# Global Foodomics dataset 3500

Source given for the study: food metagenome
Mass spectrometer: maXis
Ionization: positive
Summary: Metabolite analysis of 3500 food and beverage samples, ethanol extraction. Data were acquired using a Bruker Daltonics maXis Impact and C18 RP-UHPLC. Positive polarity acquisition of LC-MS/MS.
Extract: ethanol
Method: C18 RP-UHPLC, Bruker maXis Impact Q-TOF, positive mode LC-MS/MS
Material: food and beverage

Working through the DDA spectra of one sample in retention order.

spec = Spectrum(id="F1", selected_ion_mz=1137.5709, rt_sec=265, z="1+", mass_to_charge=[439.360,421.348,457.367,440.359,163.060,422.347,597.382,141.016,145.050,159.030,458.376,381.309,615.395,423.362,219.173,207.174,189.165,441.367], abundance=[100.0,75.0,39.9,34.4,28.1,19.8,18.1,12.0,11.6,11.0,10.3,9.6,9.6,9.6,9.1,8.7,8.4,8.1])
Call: C54H89O25+; most likely C54H88O25 as [M+H]+. No structure assigned.
Fragment ions: m/z 145.050 C6H9O4+ | m/z 159.030 C6H7O5+ | m/z 163.060 C6H11O5+ | m/z 207.174 C14H23O+ | m/z 421.348 C30H45O+ | m/z 423.362 C30H47O+ | m/z 439.360 C30H47O2+ | m/z 458.376 C30H50O3+•

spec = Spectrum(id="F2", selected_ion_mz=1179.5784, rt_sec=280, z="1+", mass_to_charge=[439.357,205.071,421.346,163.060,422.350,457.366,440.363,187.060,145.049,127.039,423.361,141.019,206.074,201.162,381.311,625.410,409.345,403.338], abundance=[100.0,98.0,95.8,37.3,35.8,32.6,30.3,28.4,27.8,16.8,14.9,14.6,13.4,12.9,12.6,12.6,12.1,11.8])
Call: C56H91O26+; most likely C56H90O26 as [M+H]+. No structure assigned.
Fragment ions: m/z 127.039 C6H7O3+ | m/z 141.019 C6H5O4+ | m/z 163.060 C6H11O5+ | m/z 187.060 C8H11O5+ | m/z 205.071 C8H13O6+ | m/z 403.338 C30H43+ | m/z 421.346 C30H45O+ | m/z 439.357 C30H47O2+

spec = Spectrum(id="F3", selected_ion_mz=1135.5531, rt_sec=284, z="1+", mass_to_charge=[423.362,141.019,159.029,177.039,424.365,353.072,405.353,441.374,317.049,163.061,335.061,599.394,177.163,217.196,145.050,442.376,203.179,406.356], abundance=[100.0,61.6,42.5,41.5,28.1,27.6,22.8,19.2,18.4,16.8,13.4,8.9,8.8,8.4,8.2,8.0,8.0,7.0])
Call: C54H87O25+; most likely C54H86O25 as [M+H]+. No structure assigned.
Fragment ions: m/z 141.019 C6H5O4+ | m/z 145.050 C6H9O4+ | m/z 159.029 C6H7O5+ | m/z 163.061 C6H11O5+ | m/z 177.039 C6H9O6+ | m/z 203.179 C15H23+ | m/z 217.196 C16H25+ | m/z 335.061 C12H15O11+ | m/z 353.072 C12H17O12+ | m/z 405.353 C30H45+ | m/z 423.362 C30H47O+ | m/z 441.374 C30H49O2+

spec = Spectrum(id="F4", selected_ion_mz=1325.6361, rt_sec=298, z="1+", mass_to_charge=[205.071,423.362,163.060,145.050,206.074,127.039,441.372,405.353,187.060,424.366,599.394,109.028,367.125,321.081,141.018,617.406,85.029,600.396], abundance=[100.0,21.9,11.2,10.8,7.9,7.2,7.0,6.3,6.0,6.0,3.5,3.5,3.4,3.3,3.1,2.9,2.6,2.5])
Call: Composition C62H101O30+; not identified further.
Fragment ions: m/z 127.039 C6H7O3+ | m/z 145.050 C6H9O4+ | m/z 163.060 C6H11O5+ | m/z 187.060 C8H11O5+ | m/z 205.071 C8H13O6+ | m/z 405.353 C30H45+ | m/z 423.362 C30H47O+

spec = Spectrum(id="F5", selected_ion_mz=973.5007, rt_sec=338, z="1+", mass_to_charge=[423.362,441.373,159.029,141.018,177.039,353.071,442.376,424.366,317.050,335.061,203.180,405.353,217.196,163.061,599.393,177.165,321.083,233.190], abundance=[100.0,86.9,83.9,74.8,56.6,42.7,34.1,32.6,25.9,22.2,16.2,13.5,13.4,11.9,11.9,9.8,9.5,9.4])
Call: C48H77O20+; most likely C48H76O20 as [M+H]+. No structure assigned.
Fragment ions: m/z 141.018 C6H5O4+ | m/z 159.029 C6H7O5+ | m/z 163.061 C6H11O5+ | m/z 177.039 C6H9O6+ | m/z 203.180 C15H23+ | m/z 217.196 C16H25+ | m/z 233.190 C16H25O+ | m/z 321.083 C12H17O10+ | m/z 335.061 C12H15O11+ | m/z 353.071 C12H17O12+ | m/z 405.353 C30H45+ | m/z 423.362 C30H47O+ | m/z 441.373 C30H49O2+

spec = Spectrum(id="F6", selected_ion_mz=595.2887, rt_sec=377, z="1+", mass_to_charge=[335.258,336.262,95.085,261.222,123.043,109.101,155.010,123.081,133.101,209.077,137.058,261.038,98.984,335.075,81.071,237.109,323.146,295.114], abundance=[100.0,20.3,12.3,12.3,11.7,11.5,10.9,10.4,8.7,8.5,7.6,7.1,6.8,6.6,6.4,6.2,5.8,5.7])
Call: C27H48O12P+; most likely C27H47O12P as [M+H]+. No structure assigned.
Fragment ions: m/z 95.085 C7H11+ | m/z 98.984 H4O4P+ | m/z 109.101 C8H13+ | m/z 133.101 C10H13+ | m/z 261.038 C6H14O9P+ | m/z 261.222 C18H29O+ | m/z 335.075 C9H20O11P+ | m/z 335.258 C21H35O3+
